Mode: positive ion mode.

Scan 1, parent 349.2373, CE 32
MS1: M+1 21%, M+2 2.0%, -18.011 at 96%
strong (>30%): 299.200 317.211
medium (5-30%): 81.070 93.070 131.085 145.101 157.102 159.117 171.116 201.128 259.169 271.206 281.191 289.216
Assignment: Composition C21H33O4+; not identified further. (p = 1.00). Retention 10.8 min.
Annotated peaks: m/z 81.070 C6H9+ | m/z 93.070 C7H9+ | m/z 131.085 C10H11+ | m/z 145.101 C11H13+ | m/z 157.102 C12H13+ | m/z 159.117 C12H15+ | m/z 171.116 C13H15+ | m/z 201.128 C14H17O+ | m/z 259.169 C17H23O2+ (C4H10O2 lost) | m/z 271.206 C19H27O+ (C2H6O3 lost) | m/z 281.191 C20H25O+ (CH8O3 lost) | m/z 289.216 C19H29O2+ (C2H4O2 lost) | m/z 299.200 C20H27O2+ (CH6O2 lost) | m/z 317.211 C20H29O3+ (CH4O lost)

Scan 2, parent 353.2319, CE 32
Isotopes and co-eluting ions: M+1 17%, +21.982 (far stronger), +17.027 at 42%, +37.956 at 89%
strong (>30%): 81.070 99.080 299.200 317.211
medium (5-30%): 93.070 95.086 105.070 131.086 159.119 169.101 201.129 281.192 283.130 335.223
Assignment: Composition C20H33O5+; not identified further. (p = 1.00). Retention 10.8 min.
Annotated peaks: m/z 81.070 C6H9+ | m/z 93.070 C7H9+ | m/z 95.086 C7H11+ | m/z 99.080 C6H11O+ | m/z 105.070 C8H9+ | m/z 131.086 C10H11+ | m/z 169.101 C13H13+ | m/z 299.200 C20H27O2+ (3 H2O lost) | m/z 317.211 C20H29O3+ (2 H2O lost) | m/z 335.223 C20H31O4+ (H2O lost)

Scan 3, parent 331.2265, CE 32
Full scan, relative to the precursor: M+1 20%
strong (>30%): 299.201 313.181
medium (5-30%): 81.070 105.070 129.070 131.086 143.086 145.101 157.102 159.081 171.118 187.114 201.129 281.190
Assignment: Composition C21H31O3+; not identified further. (p = 1.00). Retention 10.8 min.
Annotated peaks: m/z 81.070 C6H9+ | m/z 105.070 C8H9+ | m/z 129.070 C10H9+ | m/z 131.086 C10H11+ | m/z 143.086 C11H11+ | m/z 145.101 C11H13+ | m/z 157.102 C12H13+ | m/z 159.081 C11H11O+ | m/z 171.118 C13H15+ | m/z 201.129 C14H17O+ | m/z 281.190 C20H25O+ (CH6O2 lost) | m/z 299.201 C20H27O2+ (CH4O lost)

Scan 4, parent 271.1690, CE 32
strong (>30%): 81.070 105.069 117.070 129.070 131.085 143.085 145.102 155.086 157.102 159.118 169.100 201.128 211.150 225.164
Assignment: Composition C18H23O2+; not identified further. May be an in-source fragment. (p = 0.95). Retention 10.9 min.
Annotated peaks: m/z 81.070 C6H9+ | m/z 105.069 C8H9+ | m/z 117.070 C9H9+ | m/z 129.070 C10H9+ | m/z 131.085 C10H11+ | m/z 143.085 C11H11+ | m/z 155.086 C12H11+ | m/z 157.102 C12H13+ | m/z 159.118 C12H15+ | m/z 169.100 C13H13+ | m/z 201.128 C14H17O+ (C4H6O lost) | m/z 225.164 C17H21+ (CH2O2 lost)

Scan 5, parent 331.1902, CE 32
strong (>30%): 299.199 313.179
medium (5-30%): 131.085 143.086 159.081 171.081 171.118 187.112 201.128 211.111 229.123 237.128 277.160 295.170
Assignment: Composition C20H27O4+; not identified further. (p = 1.00). Retention 10.9 min.
Annotated peaks: m/z 131.085 C10H11+ | m/z 143.086 C11H11+ | m/z 159.081 C11H11O+ | m/z 171.081 C12H11O+ | m/z 171.118 C13H15+ | m/z 187.112 C13H15O+ | m/z 201.128 C14H17O+ | m/z 211.111 C15H15O+ | m/z 229.123 C15H17O2+ | m/z 237.128 C17H17O+ (C3H10O3 lost) | m/z 295.170 C20H23O2+ (2 H2O lost) | m/z 313.179 C20H25O3+ (H2O lost)

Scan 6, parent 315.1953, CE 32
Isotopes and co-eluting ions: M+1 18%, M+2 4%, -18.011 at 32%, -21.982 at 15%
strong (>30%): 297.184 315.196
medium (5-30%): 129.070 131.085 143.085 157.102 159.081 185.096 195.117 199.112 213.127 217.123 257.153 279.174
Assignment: Composition C20H27O3+; not identified further. (p = 1.00). Retention 10.9 min.
Annotated peaks: m/z 129.070 C10H9+ | m/z 131.085 C10H11+ | m/z 143.085 C11H11+ | m/z 157.102 C12H13+ | m/z 159.081 C11H11O+ | m/z 185.096 C13H13O+ | m/z 195.117 C15H15+ | m/z 199.112 C14H15O+ | m/z 213.127 C15H17O+ | m/z 217.123 C14H17O2+ (C6H10O lost) | m/z 257.153 C17H21O2+ (C3H6O lost) | m/z 279.174 C20H23O+ (2 H2O lost) | m/z 297.184 C20H25O2+ (H2O lost) | m/z 315.196 precursor

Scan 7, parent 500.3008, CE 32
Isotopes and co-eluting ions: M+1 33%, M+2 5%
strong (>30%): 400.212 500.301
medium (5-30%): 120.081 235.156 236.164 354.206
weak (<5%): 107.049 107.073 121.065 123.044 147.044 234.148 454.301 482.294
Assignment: Composition C29H42NO6+; not identified further. Likely class: Carboxylic acids and derivatives. (p = 0.97). Retention 10.9 min.
Annotated peaks: m/z 107.049 C7H7O+ | m/z 107.073 C7H9N+• | m/z 120.081 C8H10N+ | m/z 121.065 C8H9O+ | m/z 123.044 C7H7O2+ | m/z 147.044 C9H7O2+ | m/z 234.148 C14H20NO2+ | m/z 235.156 C14H21NO2+• | m/z 236.164 C14H22NO2+ | m/z 354.206 C22H28NO3+ | m/z 400.212 C23H30NO5+ | m/z 500.301 precursor

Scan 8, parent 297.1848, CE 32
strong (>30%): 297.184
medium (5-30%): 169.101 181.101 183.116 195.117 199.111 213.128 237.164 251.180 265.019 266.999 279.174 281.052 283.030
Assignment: Composition C20H25O2+; not identified further. (p = 1.00). Retention 10.9 min.
Annotated peaks: m/z 169.101 C13H13+ | m/z 181.101 C14H13+ | m/z 183.116 C14H15+ | m/z 195.117 C15H15+ | m/z 199.111 C14H15O+ (C6H10O lost) | m/z 213.128 C15H17O+ (C5H8O lost) | m/z 237.164 C18H21+ (C2H4O2 lost) | m/z 251.180 C19H23+ (CH2O2 lost) | m/z 279.174 C20H23O+ (H2O lost) | m/z 297.184 precursor

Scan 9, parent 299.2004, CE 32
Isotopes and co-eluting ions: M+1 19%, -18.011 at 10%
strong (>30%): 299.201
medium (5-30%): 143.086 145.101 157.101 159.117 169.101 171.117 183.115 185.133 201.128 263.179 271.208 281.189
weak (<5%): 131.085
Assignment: Composition C20H27O2+; not identified further. (p = 1.00). Retention 10.9 min.
Annotated peaks: m/z 131.085 C10H11+ | m/z 143.086 C11H11+ | m/z 145.101 C11H13+ | m/z 157.101 C12H13+ | m/z 159.117 C12H15+ | m/z 169.101 C13H13+ | m/z 171.117 C13H15+ | m/z 185.133 C14H17+ | m/z 201.128 C14H17O+ (C6H10O lost) | m/z 263.179 C20H23+ (2 H2O lost) | m/z 281.189 C20H25O+ (H2O lost) | m/z 299.201 precursor

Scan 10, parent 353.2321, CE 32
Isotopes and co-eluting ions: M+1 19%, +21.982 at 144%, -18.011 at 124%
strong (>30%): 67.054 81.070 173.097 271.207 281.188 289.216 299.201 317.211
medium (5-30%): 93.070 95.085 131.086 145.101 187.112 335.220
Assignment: Composition C20H33O5+; not identified further. (p = 1.00). Retention 10.9 min.
Annotated peaks: m/z 67.054 C5H7+ | m/z 81.070 C6H9+ | m/z 93.070 C7H9+ | m/z 95.085 C7H11+ | m/z 131.086 C10H11+ | m/z 145.101 C11H13+ | m/z 173.097 C12H13O+ | m/z 187.112 C13H15O+ | m/z 271.207 C19H27O+ (CH6O4 lost) | m/z 289.216 C19H29O2+ (CH2O2 + H2O lost) | m/z 299.201 C20H27O2+ (3 H2O lost) | m/z 317.211 C20H29O3+ (2 H2O lost)

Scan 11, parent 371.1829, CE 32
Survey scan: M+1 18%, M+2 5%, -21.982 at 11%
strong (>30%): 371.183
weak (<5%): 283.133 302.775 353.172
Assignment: Composition C20H28NaO5+; not identified further. (p = 0.93). Retention 10.9 min.
Annotated peaks: m/z 283.133 C18H19O3+ (C2H9NaO2 lost) | m/z 353.172 C20H26NaO4+ (H2O lost) | m/z 371.183 precursor

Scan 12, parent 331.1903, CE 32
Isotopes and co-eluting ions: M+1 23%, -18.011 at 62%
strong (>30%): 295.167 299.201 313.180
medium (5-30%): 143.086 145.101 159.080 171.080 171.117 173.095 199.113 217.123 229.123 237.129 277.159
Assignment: Composition C20H27O4+; not identified further. (p = 1.00). Retention 10.9 min.
Annotated peaks: m/z 143.086 C11H11+ | m/z 145.101 C11H13+ | m/z 159.080 C11H11O+ | m/z 171.080 C12H11O+ | m/z 171.117 C13H15+ | m/z 217.123 C14H17O2+ | m/z 229.123 C15H17O2+ | m/z 237.129 C17H17O+ (C3H10O3 lost) | m/z 277.159 C20H21O+ (3 H2O lost) | m/z 313.180 C20H25O3+ (H2O lost)

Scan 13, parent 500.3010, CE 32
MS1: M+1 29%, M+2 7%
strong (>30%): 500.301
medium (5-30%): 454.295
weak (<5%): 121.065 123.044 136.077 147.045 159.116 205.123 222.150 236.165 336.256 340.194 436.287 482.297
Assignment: Likely formula C29H41NO6 ([M+H]+, ion C29H42NO6+). (p = 0.96). Retention 10.9 min.
Annotated peaks: m/z 121.065 C8H9O+ | m/z 123.044 C7H7O2+ | m/z 136.077 C8H10NO+ | m/z 147.045 C9H7O2+ | m/z 159.116 C12H15+ | m/z 205.123 C13H17O2+ | m/z 222.150 C13H20NO2+ | m/z 236.165 C14H22NO2+ | m/z 436.287 C28H38NO3+ (CH2O2 + H2O lost) | m/z 454.295 C28H40NO4+ (CH2O2 lost) | m/z 500.301 precursor

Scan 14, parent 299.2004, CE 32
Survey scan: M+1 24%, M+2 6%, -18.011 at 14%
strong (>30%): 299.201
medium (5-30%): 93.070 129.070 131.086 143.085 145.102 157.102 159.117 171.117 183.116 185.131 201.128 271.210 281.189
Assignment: Composition C20H27O2+; not identified further. (p = 1.00). Retention 11.0 min.
Annotated peaks: m/z 93.070 C7H9+ | m/z 129.070 C10H9+ | m/z 131.086 C10H11+ | m/z 143.085 C11H11+ | m/z 145.102 C11H13+ | m/z 157.102 C12H13+ | m/z 159.117 C12H15+ | m/z 171.117 C13H15+ | m/z 183.116 C14H15+ | m/z 201.128 C14H17O+ (C6H10O lost) | m/z 281.189 C20H25O+ (H2O lost) | m/z 299.201 precursor

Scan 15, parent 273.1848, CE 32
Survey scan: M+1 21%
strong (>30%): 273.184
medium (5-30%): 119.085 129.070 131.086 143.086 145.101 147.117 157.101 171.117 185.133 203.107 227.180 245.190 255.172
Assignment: Composition C18H25O2+; not identified further. (p = 1.00). Retention 11.0 min.
Annotated peaks: m/z 119.085 C9H11+ | m/z 129.070 C10H9+ | m/z 131.086 C10H11+ | m/z 143.086 C11H11+ | m/z 145.101 C11H13+ | m/z 147.117 C11H15+ | m/z 157.101 C12H13+ | m/z 171.117 C13H15+ | m/z 185.133 C14H17+ (C4H8O2 lost) | m/z 203.107 C13H15O2+ (C5H10 lost) | m/z 227.180 C17H23+ (CH2O2 lost) | m/z 245.190 C17H25O+ (CO lost) | m/z 273.184 precursor

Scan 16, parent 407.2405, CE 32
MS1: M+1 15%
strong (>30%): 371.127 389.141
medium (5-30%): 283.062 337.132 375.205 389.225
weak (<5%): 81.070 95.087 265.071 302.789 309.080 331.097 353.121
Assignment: Unknown. Retention 11.0 min.

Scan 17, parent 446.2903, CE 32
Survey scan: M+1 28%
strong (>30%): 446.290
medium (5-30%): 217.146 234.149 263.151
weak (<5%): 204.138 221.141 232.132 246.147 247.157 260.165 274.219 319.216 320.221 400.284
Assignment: Composition C26H40NO5+; not identified further. (p = 0.91). Retention 11.0 min.
Annotated peaks: m/z 204.138 C13H18NO+ | m/z 217.146 C14H19NO+• | m/z 234.149 C14H20NO2+ | m/z 247.157 C15H21NO2+• | m/z 260.165 C16H22NO2+ | m/z 263.151 C15H21NO3+• | m/z 319.216 C19H29NO3+• | m/z 320.221 C19H30NO3+ | m/z 400.284 C25H38NO3+ (CH2O2 lost) | m/z 446.290 precursor

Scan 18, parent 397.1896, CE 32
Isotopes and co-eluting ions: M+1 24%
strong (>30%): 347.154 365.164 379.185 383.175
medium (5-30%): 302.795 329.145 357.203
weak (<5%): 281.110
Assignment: No annotation. Retention 11.0 min.

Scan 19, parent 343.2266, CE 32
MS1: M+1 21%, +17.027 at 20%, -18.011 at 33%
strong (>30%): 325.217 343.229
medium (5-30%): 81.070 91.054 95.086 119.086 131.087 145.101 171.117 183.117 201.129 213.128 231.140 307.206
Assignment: Composition C22H31O3+; not identified further. (p = 1.00). Retention 11.0 min.
Annotated peaks: m/z 81.070 C6H9+ | m/z 91.054 C7H7+ | m/z 95.086 C7H11+ | m/z 119.086 C9H11+ | m/z 131.087 C10H11+ | m/z 145.101 C11H13+ | m/z 171.117 C13H15+ | m/z 183.117 C14H15+ | m/z 201.129 C14H17O+ | m/z 213.128 C15H17O+ | m/z 307.206 C22H27O+ (2 H2O lost) | m/z 325.217 C22H29O2+ (H2O lost) | m/z 343.229 precursor

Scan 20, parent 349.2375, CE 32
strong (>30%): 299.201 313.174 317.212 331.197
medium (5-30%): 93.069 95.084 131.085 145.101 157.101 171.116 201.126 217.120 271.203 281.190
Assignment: Composition C21H33O4+; not identified further. (p = 1.00). Retention 11.0 min.
Annotated peaks: m/z 93.069 C7H9+ | m/z 131.085 C10H11+ | m/z 145.101 C11H13+ | m/z 157.101 C12H13+ | m/z 171.116 C13H15+ | m/z 281.190 C20H25O+ (CH8O3 lost) | m/z 299.201 C20H27O2+ (CH6O2 lost) | m/z 317.212 C20H29O3+ (CH4O lost)

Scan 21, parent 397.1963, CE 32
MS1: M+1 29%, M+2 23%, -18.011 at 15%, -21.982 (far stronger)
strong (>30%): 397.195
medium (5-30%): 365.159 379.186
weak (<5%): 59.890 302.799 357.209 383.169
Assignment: No confident match or formula. Retention 11.0 min.

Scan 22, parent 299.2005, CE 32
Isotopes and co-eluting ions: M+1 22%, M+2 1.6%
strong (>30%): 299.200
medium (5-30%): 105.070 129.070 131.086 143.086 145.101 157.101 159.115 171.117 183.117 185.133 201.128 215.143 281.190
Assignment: Composition C20H27O2+; not identified further. (p = 1.00). Retention 11.0 min.
Annotated peaks: m/z 105.070 C8H9+ | m/z 129.070 C10H9+ | m/z 131.086 C10H11+ | m/z 143.086 C11H11+ | m/z 145.101 C11H13+ | m/z 157.101 C12H13+ | m/z 171.117 C13H15+ | m/z 183.117 C14H15+ | m/z 185.133 C14H17+ | m/z 201.128 C14H17O+ (C6H10O lost) | m/z 215.143 C15H19O+ (C5H8O lost) | m/z 281.190 C20H25O+ (H2O lost) | m/z 299.200 precursor

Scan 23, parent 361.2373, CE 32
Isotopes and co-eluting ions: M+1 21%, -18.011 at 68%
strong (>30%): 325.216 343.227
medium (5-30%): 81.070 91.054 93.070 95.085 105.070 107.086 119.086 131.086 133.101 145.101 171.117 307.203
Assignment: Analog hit: Gitoxigenin | CC12CCC(O)CC1CCC1C2CCC2(C)C(C3=CC(=O)OC3)C(O)CC12O | [M+H-H2O]+ | delta -12.0000 | -C. (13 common, 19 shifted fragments) Ion formula C22H33O4+. The formula is firmer than the structure. Retention 11.0 min.
Annotated peaks: m/z 81.070 C6H9+ | m/z 91.054 C7H7+ | m/z 93.070 C7H9+ | m/z 95.085 C7H11+ | m/z 105.070 C8H9+ | m/z 107.086 C8H11+ | m/z 119.086 C9H11+ | m/z 131.086 C10H11+ | m/z 133.101 C10H13+ | m/z 145.101 C11H13+ | m/z 171.117 C13H15+ | m/z 325.216 C22H29O2+ (2 H2O lost) | m/z 343.227 C22H31O3+ (H2O lost)

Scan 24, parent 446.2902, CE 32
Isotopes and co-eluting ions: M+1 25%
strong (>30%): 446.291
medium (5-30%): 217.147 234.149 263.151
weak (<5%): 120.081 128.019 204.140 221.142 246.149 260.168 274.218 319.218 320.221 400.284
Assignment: Composition C26H40NO5+; not identified further. (p = 0.94). Retention 11.1 min.
Annotated peaks: m/z 120.081 C8H10N+ | m/z 217.147 C14H19NO+• | m/z 221.142 C13H19NO2+• | m/z 234.149 C14H20NO2+ | m/z 246.149 C15H20NO2+ | m/z 263.151 C15H21NO3+• | m/z 320.221 C19H30NO3+ | m/z 400.284 C25H38NO3+ (CH2O2 lost) | m/z 446.291 precursor

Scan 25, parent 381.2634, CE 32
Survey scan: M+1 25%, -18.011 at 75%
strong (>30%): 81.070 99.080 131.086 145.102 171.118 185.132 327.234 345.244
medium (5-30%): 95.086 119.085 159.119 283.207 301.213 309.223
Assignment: Composition C22H37O5+; not identified further. (p = 1.00). Retention 11.1 min.
Annotated peaks: m/z 81.070 C6H9+ | m/z 95.086 C7H11+ | m/z 99.080 C6H11O+ | m/z 119.085 C9H11+ | m/z 131.086 C10H11+ | m/z 145.102 C11H13+ | m/z 185.132 C14H17+ | m/z 345.244 C22H33O3+ (2 H2O lost)

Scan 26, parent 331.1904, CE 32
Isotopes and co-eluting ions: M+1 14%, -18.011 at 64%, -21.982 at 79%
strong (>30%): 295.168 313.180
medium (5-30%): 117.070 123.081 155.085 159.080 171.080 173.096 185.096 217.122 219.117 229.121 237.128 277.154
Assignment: Composition C20H27O4+; not identified further. (p = 1.00). Retention 11.1 min.
Annotated peaks: m/z 117.070 C9H9+ | m/z 123.081 C8H11O+ | m/z 159.080 C11H11O+ | m/z 171.080 C12H11O+ | m/z 173.096 C12H13O+ | m/z 185.096 C13H13O+ | m/z 217.122 C14H17O2+ | m/z 219.117 C17H15+ | m/z 237.128 C17H17O+ (C3H10O3 lost) | m/z 295.168 C20H23O2+ (2 H2O lost) | m/z 313.180 C20H25O3+ (H2O lost)

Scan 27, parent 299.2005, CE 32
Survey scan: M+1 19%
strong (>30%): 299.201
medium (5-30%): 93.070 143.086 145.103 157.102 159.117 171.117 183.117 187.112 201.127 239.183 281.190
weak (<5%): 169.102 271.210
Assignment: Composition C20H27O2+; not identified further. (p = 1.00). Retention 11.1 min.
Candidates for C20H30O4 [M+H-2H2O]+, with the chance of each: Prostaglandin J2, CCCCCC(O)C=CC1C(=O)C=CC1CC=CCCCC(=O)O, p=12% | not listed, p=88%
Annotated peaks: m/z 93.070 C7H9+ | m/z 143.086 C11H11+ | m/z 157.102 C12H13+ | m/z 159.117 C12H15+ | m/z 171.117 C13H15+ | m/z 183.117 C14H15+ | m/z 187.112 C13H15O+ | m/z 201.127 C14H17O+ (C6H10O lost) | m/z 281.190 C20H25O+ (H2O lost) | m/z 299.201 precursor

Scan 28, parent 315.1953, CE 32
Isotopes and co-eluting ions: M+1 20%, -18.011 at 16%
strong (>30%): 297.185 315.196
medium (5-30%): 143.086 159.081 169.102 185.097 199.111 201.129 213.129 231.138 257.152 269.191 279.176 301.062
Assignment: Composition C20H27O3+; not identified further. (p = 1.00). Retention 11.1 min.
Candidates for C20H28O4 [M+H-H2O]+, with the chance of each: PGB3 (LMFA03010141), CCC=CCC(O)C=CC1=C(CC=CCCCC(=O)O)C(=O)CC1, p=15% | not listed, p=85%
Annotated peaks: m/z 143.086 C11H11+ | m/z 159.081 C11H11O+ | m/z 185.097 C13H13O+ | m/z 199.111 C14H15O+ | m/z 231.138 C15H19O2+ (C5H8O lost) | m/z 269.191 C19H25O+ (CH2O2 lost) | m/z 297.185 C20H25O2+ (H2O lost) | m/z 315.196 precursor

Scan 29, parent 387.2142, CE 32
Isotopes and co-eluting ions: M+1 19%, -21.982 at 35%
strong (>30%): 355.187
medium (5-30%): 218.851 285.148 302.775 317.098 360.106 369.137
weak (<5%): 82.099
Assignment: Composition C21H32NaO5+; not identified further. Another ion of the same compound would help confirm this. (p = 0.93). Retention 11.1 min.
Annotated peaks: m/z 285.148 C18H21O3+ | m/z 355.187 C20H28NaO4+ (CH4O lost)

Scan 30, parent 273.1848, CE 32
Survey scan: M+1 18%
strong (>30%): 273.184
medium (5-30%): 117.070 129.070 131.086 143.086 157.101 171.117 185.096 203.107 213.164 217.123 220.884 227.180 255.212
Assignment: Composition C18H25O2+; not identified further. (p = 0.99). Retention 11.1 min.
Annotated peaks: m/z 117.070 C9H9+ | m/z 129.070 C10H9+ | m/z 131.086 C10H11+ | m/z 143.086 C11H11+ | m/z 157.101 C12H13+ | m/z 171.117 C13H15+ | m/z 185.096 C13H13O+ (C5H12O lost) | m/z 203.107 C13H15O2+ (C5H10 lost) | m/z 213.164 C16H21+ (C2H4O2 lost) | m/z 217.123 C14H17O2+ (C4H8 lost) | m/z 227.180 C17H23+ (CH2O2 lost) | m/z 273.184 precursor

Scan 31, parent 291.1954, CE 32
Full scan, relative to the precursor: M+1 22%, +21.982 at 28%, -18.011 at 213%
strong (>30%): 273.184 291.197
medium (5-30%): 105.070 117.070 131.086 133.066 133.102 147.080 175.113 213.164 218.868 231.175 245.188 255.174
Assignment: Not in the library, but it fragments like parthenolide (C=C1C(=O)OC2C1CCC(C)=CCCC1(C)OC21) offset by +42.0470 = +C3H6. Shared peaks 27, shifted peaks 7. That gives C18H26O3 ([M+H]+). The formula is firmer than the structure. Retention 11.2 min.
Annotated peaks: m/z 105.070 C8H9+ | m/z 117.070 C9H9+ | m/z 131.086 C10H11+ | m/z 133.102 C10H13+ | m/z 147.080 C10H11O+ | m/z 213.164 C16H21+ (C2H6O3 lost) | m/z 231.175 C16H23O+ (C2H4O2 lost) | m/z 255.174 C18H23O+ (2 H2O lost) | m/z 273.184 C18H25O2+ (H2O lost) | m/z 291.197 precursor

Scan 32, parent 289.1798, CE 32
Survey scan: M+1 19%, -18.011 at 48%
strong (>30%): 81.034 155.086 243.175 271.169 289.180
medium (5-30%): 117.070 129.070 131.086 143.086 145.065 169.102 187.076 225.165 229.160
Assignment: Composition C18H25O3+; not identified further. (p = 0.99). Retention 11.2 min.
Annotated peaks: m/z 81.034 C5H5O+ | m/z 117.070 C9H9+ | m/z 129.070 C10H9+ | m/z 131.086 C10H11+ | m/z 143.086 C11H11+ | m/z 145.065 C10H9O+ | m/z 155.086 C12H11+ | m/z 169.102 C13H13+ | m/z 187.076 C12H11O2+ | m/z 225.165 C17H21+ (CH2O2 + H2O lost) | m/z 229.160 C16H21O+ (C2H4O2 lost) | m/z 243.175 C17H23O+ (CH2O2 lost) | m/z 271.169 C18H23O2+ (H2O lost) | m/z 289.180 precursor

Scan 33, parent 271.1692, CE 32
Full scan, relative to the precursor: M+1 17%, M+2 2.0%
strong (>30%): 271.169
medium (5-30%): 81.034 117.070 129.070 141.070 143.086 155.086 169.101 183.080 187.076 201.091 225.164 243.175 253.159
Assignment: Composition C18H23O2+; not identified further. (p = 0.99). Retention 11.2 min.
Annotated peaks: m/z 81.034 C5H5O+ | m/z 117.070 C9H9+ | m/z 129.070 C10H9+ | m/z 141.070 C11H9+ | m/z 143.086 C11H11+ | m/z 155.086 C12H11+ | m/z 169.101 C13H13+ | m/z 183.080 C13H11O+ (C5H12O lost) | m/z 187.076 C12H11O2+ (C6H12 lost) | m/z 201.091 C13H13O2+ (C5H10 lost) | m/z 225.164 C17H21+ (CH2O2 lost) | m/z 243.175 C17H23O+ (CO lost) | m/z 253.159 C18H21O+ (H2O lost) | m/z 271.169 precursor

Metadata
MS platform: Thermo Q Exactive HF-X Orbitrap
Preparation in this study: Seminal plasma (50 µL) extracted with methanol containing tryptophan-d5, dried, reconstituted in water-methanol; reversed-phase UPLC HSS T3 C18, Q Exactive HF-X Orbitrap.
Run type: pooled QC
Sample metadata: chromatography: Reversed phase; Acquity UPLC HSS T3 C18 (100 x 2.1mm, 1.8um); material: Seminal plasma
Project: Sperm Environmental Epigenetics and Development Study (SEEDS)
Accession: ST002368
